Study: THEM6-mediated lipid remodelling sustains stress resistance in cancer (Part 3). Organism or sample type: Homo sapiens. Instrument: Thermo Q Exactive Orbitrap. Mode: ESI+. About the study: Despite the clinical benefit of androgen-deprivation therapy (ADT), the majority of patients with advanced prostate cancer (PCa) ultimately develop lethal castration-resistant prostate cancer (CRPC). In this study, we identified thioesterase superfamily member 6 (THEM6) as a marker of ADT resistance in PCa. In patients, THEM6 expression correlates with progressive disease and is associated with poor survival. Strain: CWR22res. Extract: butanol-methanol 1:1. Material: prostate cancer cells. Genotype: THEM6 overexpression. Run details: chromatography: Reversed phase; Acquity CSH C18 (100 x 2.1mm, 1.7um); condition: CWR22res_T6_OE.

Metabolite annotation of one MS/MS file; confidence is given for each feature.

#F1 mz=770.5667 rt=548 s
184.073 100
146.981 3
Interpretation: C43H81NO8P+; most likely C43H80NO8P as [M+H]+. No structure assigned. (p = 0.96).
Peak assignments: 184.073 C5H15NO4P+

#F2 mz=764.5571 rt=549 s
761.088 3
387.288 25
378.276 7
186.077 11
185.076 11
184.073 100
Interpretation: Level 3: PC O-36:6 | C44H78NO7P | [M+H]+. Only the total of carbons and double bonds is known.
Peak assignments: 387.288 C25H39O3+; 378.276 C19H41NO4P+; 184.073 C5H15NO4P+

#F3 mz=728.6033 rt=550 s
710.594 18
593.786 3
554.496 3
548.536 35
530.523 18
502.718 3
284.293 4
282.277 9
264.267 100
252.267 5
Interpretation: hexosylceramide; HexCer 18:1;O2/18:0; C42H81NO8; [M+H]+.
Peak assignments: 548.536 C36H70NO2+ loss of C6H12O6; 282.277 C18H36NO+; 264.267 C18H34N+; 252.267 C17H34N+

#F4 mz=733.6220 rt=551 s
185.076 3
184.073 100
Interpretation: C41H86N2O6P+; most likely C41H85N2O6P as [M+H]+. No structure assigned. (p = 1.00).
Peak assignments: 184.073 C5H15NO4P+

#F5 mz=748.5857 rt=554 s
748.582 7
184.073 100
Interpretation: C41H83NO8P+; most likely C41H82NO8P as [M+H]+. No structure assigned. Class: Glycerophospholipids. (p = 0.98).
Peak assignments: 748.582 precursor; 184.073 C5H15NO4P+

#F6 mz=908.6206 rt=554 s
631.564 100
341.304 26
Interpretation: Level 3: PI 38:2 | C47H87O13P | [M+NH4]+.
Peak assignments: 631.564 C41H75O4+; 341.304 C21H41O3+

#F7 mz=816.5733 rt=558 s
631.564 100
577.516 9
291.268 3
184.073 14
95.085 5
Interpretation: Level 3: PS 38:2 | C44H82NO10P | [M+H]+.
Peak assignments: 631.564 C41H75O4+ loss of C3H8NO6P; 577.516 C37H69O4+; 95.085 C7H11+

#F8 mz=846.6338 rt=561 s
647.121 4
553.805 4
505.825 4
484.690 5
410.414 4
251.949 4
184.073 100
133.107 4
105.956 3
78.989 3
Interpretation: Level 3: PC O-42:7 | C50H88NO7P | [M+H]+. Sum composition; the individual chains are not resolved.
Peak assignments: 184.073 C5H15NO4P+

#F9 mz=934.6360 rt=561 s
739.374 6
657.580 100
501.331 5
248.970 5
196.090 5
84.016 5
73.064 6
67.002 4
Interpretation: phosphatidylinositol; PI 40:3; C49H89O13P; [M+NH4]+.
Peak assignments: 657.580 C43H77O4+; 501.331 C27H50O6P+; 73.064 C4H9O+

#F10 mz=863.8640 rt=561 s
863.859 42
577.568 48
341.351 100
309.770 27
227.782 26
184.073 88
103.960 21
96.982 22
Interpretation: Unassigned.

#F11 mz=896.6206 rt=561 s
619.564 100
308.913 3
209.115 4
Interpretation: Fragments are those of a phosphatidylinositol. Mass fits PI 37:1, C46H87O13P, as [M+NH4]+. Only the total of carbons and double bonds is known.
Peak assignments: 619.564 C40H75O4+

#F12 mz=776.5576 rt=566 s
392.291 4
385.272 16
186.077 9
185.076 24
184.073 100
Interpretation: The ion is C45H79NO7P+. (p = 0.99).
Peak assignments: 392.291 C20H43NO4P+; 385.272 C25H37O3+; 184.073 C5H15NO4P+

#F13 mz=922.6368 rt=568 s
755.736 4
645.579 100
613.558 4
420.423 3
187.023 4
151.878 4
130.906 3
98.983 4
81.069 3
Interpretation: [M+NH4]+ of PI 39:2, C48H89O13P (rule-based lipid annotation). Only the total of carbons and double bonds is known.
Peak assignments: 645.579 C42H77O4+; 98.983 H4O4P+

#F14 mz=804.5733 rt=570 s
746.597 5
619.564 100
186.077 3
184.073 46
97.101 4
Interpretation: Lipid: PS 37:1 (C43H82NO10P, [M+H]+).
Peak assignments: 619.564 C40H75O4+ loss of C3H8NO6P

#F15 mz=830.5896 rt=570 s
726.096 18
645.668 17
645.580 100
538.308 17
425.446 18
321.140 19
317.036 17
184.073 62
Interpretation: Fragments are those of a phosphatidylserine. Mass fits PS 39:2, C45H84NO10P, as [M+H]+.
Peak assignments: 645.580 C42H77O4+ loss of C3H8NO6P

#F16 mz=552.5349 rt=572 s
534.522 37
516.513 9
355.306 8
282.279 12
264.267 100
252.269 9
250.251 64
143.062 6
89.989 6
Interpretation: ceramide; Cer 35:1;O2; C35H69NO3; [M+H]+. Only the total of carbons and double bonds is known.
Peak assignments: 534.522 C35H68NO2+ loss of H2O; 516.513 C35H66NO+ loss of 2 H2O; 282.279 C18H36NO+; 264.267 C18H34N+; 250.251 C17H32N+

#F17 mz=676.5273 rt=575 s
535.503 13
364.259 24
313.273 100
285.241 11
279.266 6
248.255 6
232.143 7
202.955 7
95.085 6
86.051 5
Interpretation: C37H75NO7P+; most likely C37H74NO7P as [M+H]+. No structure assigned. Class: Glycerophospholipids. (p = 0.98).
Peak assignments: 364.259 C18H39NO4P+; 313.273 C19H37O3+; 285.241 C17H33O3+; 95.085 C7H11+

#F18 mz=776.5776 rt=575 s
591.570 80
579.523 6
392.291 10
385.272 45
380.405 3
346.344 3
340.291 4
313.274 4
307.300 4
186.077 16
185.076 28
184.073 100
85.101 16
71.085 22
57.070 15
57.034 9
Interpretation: C42H83NO9P+; most likely C42H82NO9P as [M+H]+. No structure assigned. Class: Glycerophospholipids. (p = 0.97).
Peak assignments: 591.570 C39H75O3+ loss of C3H8NO6P; 392.291 C20H43NO4P+; 313.274 C19H37O3+; 184.073 C5H15NO4P+; 85.101 C6H13+; 71.085 C5H11+; 57.070 C4H9+; 57.034 C3H5O+

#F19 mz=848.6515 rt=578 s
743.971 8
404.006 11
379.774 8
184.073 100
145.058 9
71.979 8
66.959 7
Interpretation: [M+H]+ of PC O-42:6, C50H90NO7P (rule-based lipid annotation).
Peak assignments: 184.073 C5H15NO4P+

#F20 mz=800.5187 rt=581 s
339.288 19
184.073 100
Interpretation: phosphatidylcholine; PC 38:9; C46H74NO8P; [M+H]+.
Peak assignments: 339.288 C21H39O3+; 184.073 C5H15NO4P+

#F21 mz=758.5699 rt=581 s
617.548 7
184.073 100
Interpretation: The ion is C42H81NO8P+. (p = 0.99).
Peak assignments: 617.548 C40H73O4+ loss of C2H8NO4P; 184.073 C5H15NO4P+

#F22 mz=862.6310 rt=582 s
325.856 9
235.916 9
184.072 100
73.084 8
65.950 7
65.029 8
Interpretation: phosphatidylcholine; PC 42:6; C50H88NO8P; [M+H]+. Only the total of carbons and double bonds is known.
Peak assignments: 184.072 C5H15NO4P+

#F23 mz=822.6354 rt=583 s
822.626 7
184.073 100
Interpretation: ether phosphatidylcholine; PC O-40:5; C48H88NO7P; [M+H]+.
Peak assignments: 822.626 precursor; 184.073 C5H15NO4P+

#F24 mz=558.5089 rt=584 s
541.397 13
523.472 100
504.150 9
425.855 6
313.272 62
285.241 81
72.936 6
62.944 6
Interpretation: Head-group and chain ions give diacylglycerol: DG 14:0_16:0, C33H64O5, [M+NH4]+.
Peak assignments: 523.472 C33H63O4+ loss of H2O + NH3; 313.272 C19H37O3+; 285.241 C17H33O3+

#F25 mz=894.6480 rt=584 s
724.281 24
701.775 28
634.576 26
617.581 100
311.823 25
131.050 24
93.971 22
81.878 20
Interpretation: Unassigned.

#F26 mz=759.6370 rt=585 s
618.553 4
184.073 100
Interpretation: [M+H]+ of SM 38:1;O2, C43H87N2O6P. (p = 1.00).
Peak assignments: 184.073 C5H15NO4P+

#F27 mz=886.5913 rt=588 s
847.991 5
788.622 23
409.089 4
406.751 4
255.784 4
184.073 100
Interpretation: Not annotated.

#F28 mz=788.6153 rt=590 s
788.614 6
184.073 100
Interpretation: C44H87NO8P+; most likely C44H86NO8P as [M+H]+. No structure assigned. Class: Glycerophospholipids. (p = 0.95).
Peak assignments: 788.614 precursor; 184.073 C5H15NO4P+

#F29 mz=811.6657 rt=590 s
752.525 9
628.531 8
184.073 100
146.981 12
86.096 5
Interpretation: [M+H]+ of SM 42:3;O2, C47H91N2O6P. (p = 0.99).
Peak assignments: 184.073 C5H15NO4P+; 86.096 C5H12N+
